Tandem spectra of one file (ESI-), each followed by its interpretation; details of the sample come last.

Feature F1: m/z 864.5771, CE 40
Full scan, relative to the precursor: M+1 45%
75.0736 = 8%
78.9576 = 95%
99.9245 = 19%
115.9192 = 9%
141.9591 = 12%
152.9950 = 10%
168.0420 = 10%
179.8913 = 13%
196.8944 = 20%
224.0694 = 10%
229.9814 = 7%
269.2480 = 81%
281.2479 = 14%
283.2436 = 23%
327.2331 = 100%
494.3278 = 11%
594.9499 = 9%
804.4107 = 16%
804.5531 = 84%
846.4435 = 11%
Fragments are those of a phosphatidylcholine. Mass fits PC 17:0_22:6, C47H82NO8P, as [M+HCOO]-. tR 418 s.
Fragment ions: 804.5531 C46H79NO8P- (C2H4O2 lost); 494.3278 C31H44NO4-; 327.2331 C22H31O2-; 283.2436 C21H31-; 281.2479 C18H33O2-; 269.2480 C17H33O2-; 224.0694 C7H15NO5P-; 152.9950 C3H6O5P-

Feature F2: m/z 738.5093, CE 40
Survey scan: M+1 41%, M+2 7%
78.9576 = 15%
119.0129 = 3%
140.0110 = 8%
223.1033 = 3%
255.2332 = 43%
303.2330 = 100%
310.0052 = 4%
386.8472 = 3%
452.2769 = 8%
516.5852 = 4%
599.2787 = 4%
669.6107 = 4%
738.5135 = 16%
Head-group and chain ions give phosphatidylethanolamine: PE 16:0_20:4, C41H74NO8P, [M-H]-. tR 418 s.
Fragment ions: 738.5135 precursor; 452.2769 C21H43NO7P-; 303.2330 C20H31O2-; 255.2332 C16H31O2-; 140.0110 C2H7NO4P-

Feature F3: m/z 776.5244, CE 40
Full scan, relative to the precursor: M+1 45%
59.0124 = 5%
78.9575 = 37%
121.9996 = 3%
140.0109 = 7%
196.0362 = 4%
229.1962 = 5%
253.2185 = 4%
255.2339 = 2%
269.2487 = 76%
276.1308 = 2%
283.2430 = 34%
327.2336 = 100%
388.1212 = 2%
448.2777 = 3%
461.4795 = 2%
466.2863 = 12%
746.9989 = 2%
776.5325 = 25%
[M-H]- of PE 17:0_22:6, C44H76NO8P (rule-based lipid annotation). tR 420 s.
Fragment ions: 466.2863 C26H43O5P-•; 327.2336 C22H31O2-; 283.2430 C21H31-; 269.2487 C17H33O2-; 229.1962 C17H25-; 140.0109 C2H7NO4P-

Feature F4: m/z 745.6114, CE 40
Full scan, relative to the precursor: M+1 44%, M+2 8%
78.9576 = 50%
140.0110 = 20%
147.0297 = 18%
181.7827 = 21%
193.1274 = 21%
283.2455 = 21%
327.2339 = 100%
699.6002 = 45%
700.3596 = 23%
No confident match or formula. tR 425 s.

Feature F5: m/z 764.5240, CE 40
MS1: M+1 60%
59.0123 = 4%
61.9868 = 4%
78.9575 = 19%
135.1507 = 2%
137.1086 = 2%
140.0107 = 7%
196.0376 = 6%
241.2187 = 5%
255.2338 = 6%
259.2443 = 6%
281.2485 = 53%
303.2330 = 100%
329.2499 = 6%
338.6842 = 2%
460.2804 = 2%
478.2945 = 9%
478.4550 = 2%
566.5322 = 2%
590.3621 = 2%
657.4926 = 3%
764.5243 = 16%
Fragments are those of a phosphatidylethanolamine. Mass fits PE 18:1_20:4, C43H76NO8P, as [M-H]-. tR 429 s.
Fragment ions: 764.5243 precursor; 478.2945 C23H45NO7P-; 303.2330 C20H31O2-; 281.2485 C18H33O2-; 196.0376 C5H11NO5P-; 140.0107 C2H7NO4P-

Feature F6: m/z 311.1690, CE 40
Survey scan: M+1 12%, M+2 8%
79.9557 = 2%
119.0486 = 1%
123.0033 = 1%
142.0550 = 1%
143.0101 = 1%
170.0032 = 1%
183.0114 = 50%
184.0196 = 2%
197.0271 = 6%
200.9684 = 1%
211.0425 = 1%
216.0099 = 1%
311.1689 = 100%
C17H27O3S-; most likely C17H28O3S as [M-H]-. No structure assigned. Likely class: Benzene and substituted derivatives. Confidence 0.99. tR 430 s.
Fragment ions: 311.1689 precursor; 197.0271 C9H9O3S- (C8H18 lost); 183.0114 C8H7O3S- (C9H20 lost)
Possible structures for C17H28O3S [M-H]- (probability): 4-undecan-3-ylbenzenesulfonic acid, CCCCCCCCC(CC)c1ccc(S(=O)(=O)O)cc1 (0.13); 4-undecan-6-ylbenzenesulfonic acid, CCCCCC(CCCCC)c1ccc(S(=O)(=O)O)cc1 (0.11); C11-LAS, CCCCCCC(CCCC)c1ccc(S(=O)(=O)O)cc1 (0.07); 4-undecan-2-ylbenzenesulfonic acid, CCCCCCCCCC(C)c1ccc(S(=O)(=O)O)cc1 (0.07); other (0.62)

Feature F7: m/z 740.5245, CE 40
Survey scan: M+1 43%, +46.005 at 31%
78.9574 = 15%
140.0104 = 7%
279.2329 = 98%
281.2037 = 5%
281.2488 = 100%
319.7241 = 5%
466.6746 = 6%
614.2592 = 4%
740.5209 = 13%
Fragments are those of a phosphatidylethanolamine. Mass fits PE 18:1_18:2, C41H76NO8P, as [M-H]-. tR 432 s.
Fragment ions: 740.5209 precursor; 281.2488 C18H33O2-; 279.2329 C18H31O2-

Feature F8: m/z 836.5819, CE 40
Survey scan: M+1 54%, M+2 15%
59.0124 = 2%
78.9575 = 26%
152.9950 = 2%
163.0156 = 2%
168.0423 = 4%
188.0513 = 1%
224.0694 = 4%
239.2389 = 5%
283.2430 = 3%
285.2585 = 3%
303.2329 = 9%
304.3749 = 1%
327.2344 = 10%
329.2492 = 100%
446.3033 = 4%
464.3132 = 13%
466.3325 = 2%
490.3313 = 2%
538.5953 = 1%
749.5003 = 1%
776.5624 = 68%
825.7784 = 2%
C47H83NO9P-; most likely C46H82NO7P as [M+HCOO]-. No structure assigned. Likely class: Glycerophospholipids. Confidence 0.98. tR 436 s.
Fragment ions: 464.3132 C23H47NO6P-; 329.2492 C22H33O2-; 303.2329 C20H31O2-

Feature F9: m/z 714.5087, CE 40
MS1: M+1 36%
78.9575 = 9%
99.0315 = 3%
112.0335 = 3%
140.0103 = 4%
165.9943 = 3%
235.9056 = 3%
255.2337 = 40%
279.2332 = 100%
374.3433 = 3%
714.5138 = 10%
Level 3: PE 16:0_18:2 | C39H74NO8P | [M-H]-. Chain lengths come from the fragments; sn-positions and double-bond positions are open. tR 437 s.
Fragment ions: 714.5138 precursor; 279.2332 C18H31O2-; 255.2337 C16H31O2-

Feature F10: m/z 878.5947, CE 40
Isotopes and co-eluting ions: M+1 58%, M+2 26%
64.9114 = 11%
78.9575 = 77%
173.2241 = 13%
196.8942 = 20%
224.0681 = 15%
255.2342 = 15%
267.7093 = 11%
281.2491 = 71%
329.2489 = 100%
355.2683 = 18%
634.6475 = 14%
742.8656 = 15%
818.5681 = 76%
Level 3: PC 18:1_22:5 | C48H84NO8P | [M+HCOO]-. tR 437 s.
Fragment ions: 818.5681 C47H81NO8P- (C2H4O2 lost); 329.2489 C22H33O2-; 281.2491 C18H33O2-; 224.0681 C11H12O5-•

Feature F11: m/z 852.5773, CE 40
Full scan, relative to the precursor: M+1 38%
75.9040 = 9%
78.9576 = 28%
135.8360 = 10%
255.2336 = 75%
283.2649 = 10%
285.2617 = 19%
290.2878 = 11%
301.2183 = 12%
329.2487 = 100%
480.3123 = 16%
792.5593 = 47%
C47H83NO10P-; most likely C46H82NO8P as [M+HCOO]-. No structure assigned. Likely class: Glycerophospholipids. Confidence 0.97. tR 438 s.
Fragment ions: 329.2487 C22H33O2-; 283.2649 C18H35O2-; 255.2336 C16H31O2-

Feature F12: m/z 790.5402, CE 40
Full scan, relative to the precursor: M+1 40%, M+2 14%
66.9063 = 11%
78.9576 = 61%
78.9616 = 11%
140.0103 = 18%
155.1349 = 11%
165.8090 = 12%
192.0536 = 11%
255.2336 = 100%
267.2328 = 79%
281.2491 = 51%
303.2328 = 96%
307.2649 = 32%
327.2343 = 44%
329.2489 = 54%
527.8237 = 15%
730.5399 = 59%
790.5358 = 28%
phosphatidylethanolamine; PE 40:6; C45H78NO8P; [M-H]-. tR 439 s.
Fragment ions: 790.5358 precursor; 329.2489 C22H33O2-; 307.2649 C20H35O2-; 303.2328 C20H31O2-; 281.2491 C18H33O2-; 267.2328 C17H31O2-; 255.2336 C16H31O2-

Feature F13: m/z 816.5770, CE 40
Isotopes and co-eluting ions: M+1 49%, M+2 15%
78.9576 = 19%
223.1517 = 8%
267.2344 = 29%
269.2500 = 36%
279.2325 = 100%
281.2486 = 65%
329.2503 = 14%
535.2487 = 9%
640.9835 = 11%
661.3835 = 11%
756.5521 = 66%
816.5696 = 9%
C44H83NO10P-; most likely C43H82NO8P as [M+HCOO]-. No structure assigned. Likely class: Glycerophospholipids. Confidence 0.97. tR 442 s.
Fragment ions: 816.5696 precursor; 756.5521 C42H79NO8P- (C2H4O2 lost); 281.2486 C18H33O2-; 279.2325 C18H31O2-

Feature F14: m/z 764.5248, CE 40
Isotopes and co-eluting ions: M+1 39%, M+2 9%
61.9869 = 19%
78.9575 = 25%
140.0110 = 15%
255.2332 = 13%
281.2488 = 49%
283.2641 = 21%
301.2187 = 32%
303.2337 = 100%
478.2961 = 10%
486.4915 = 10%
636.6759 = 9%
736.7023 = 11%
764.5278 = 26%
PE 38:5, C43H76NO8P, [M-H]-; phosphatidylethanolamine by its class-specific fragments. tR 444 s.
Fragment ions: 764.5278 precursor; 303.2337 C20H31O2-; 283.2641 C18H35O2-; 281.2488 C18H33O2-; 255.2332 C16H31O2-; 140.0110 C2H7NO4P-

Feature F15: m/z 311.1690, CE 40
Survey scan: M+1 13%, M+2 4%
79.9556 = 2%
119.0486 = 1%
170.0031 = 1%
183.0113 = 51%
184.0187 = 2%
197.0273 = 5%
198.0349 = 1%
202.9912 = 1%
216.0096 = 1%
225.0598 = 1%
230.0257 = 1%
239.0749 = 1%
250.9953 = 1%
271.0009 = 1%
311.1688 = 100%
C17H27O3S-; most likely C17H28O3S as [M-H]-. No structure assigned. Likely class: Benzene and substituted derivatives. Confidence 0.99. tR 446 s.
Fragment ions: 311.1688 precursor; 197.0273 C9H9O3S- (C8H18 lost); 183.0113 C8H7O3S- (C9H20 lost)
Possible structures for C17H28O3S [M-H]- (probability): 4-undecan-3-ylbenzenesulfonic acid, CCCCCCCCC(CC)c1ccc(S(=O)(=O)O)cc1 (0.13); 4-undecan-6-ylbenzenesulfonic acid, CCCCCC(CCCCC)c1ccc(S(=O)(=O)O)cc1 (0.11); C11-LAS, CCCCCCC(CCCC)c1ccc(S(=O)(=O)O)cc1 (0.07); 4-undecan-2-ylbenzenesulfonic acid, CCCCCCCCCC(C)c1ccc(S(=O)(=O)O)cc1 (0.07); other (0.62)

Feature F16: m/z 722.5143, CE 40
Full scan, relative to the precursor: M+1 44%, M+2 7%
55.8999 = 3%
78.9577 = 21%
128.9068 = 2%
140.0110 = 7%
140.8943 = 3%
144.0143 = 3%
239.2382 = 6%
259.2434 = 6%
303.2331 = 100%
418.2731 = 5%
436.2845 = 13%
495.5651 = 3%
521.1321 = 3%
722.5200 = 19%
C41H73NO7P-; most likely C41H74NO7P as [M-H]-. No structure assigned. Likely class: Glycerophospholipids. Confidence 0.99. tR 459 s.
Fragment ions: 722.5200 precursor; 418.2731 C21H41NO5P-; 303.2331 C20H31O2-; 259.2434 C19H31-; 239.2382 C16H31O-; 140.0110 C2H7NO4P-

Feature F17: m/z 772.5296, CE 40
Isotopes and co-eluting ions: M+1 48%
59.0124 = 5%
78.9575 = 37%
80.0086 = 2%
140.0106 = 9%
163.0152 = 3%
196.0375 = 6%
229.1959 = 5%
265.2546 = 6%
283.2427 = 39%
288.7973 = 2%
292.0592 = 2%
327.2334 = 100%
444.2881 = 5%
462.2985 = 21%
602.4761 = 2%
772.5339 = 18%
C45H75NO7P-; most likely C45H76NO7P as [M-H]-. No structure assigned. Likely class: Glycerophospholipids. Confidence 1.00. tR 461 s.
Fragment ions: 772.5339 precursor; 462.2985 C23H45NO6P-; 444.2881 C23H43NO5P-; 327.2334 C22H31O2-; 283.2427 C21H31-; 229.1959 C17H25-; 196.0375 C5H11NO5P-

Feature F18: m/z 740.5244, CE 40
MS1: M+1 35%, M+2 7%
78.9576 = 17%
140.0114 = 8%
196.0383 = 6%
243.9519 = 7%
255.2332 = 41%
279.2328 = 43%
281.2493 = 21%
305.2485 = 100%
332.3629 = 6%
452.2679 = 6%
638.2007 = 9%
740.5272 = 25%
Fragments are those of a phosphatidylethanolamine. Mass fits PE 36:3, C41H76NO8P, as [M-H]-. tR 463 s.
Fragment ions: 740.5272 precursor; 305.2485 C20H33O2-; 281.2493 C18H33O2-; 279.2328 C18H31O2-; 255.2332 C16H31O2-; 196.0383 C5H11NO5P-; 140.0114 C2H7NO4P-

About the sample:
Organism: Mus musculus
Acquired on: Thermo Q Exactive Plus Orbitrap
Method: negative ion mode, reversed phase C18
Material: heart
Genotype: Fgf21 floxed control (wild type)
Treatment: sham surgery (control)
Time: 8 weeks post-surgery
Sample metadata: surgery: Sham
Dataset: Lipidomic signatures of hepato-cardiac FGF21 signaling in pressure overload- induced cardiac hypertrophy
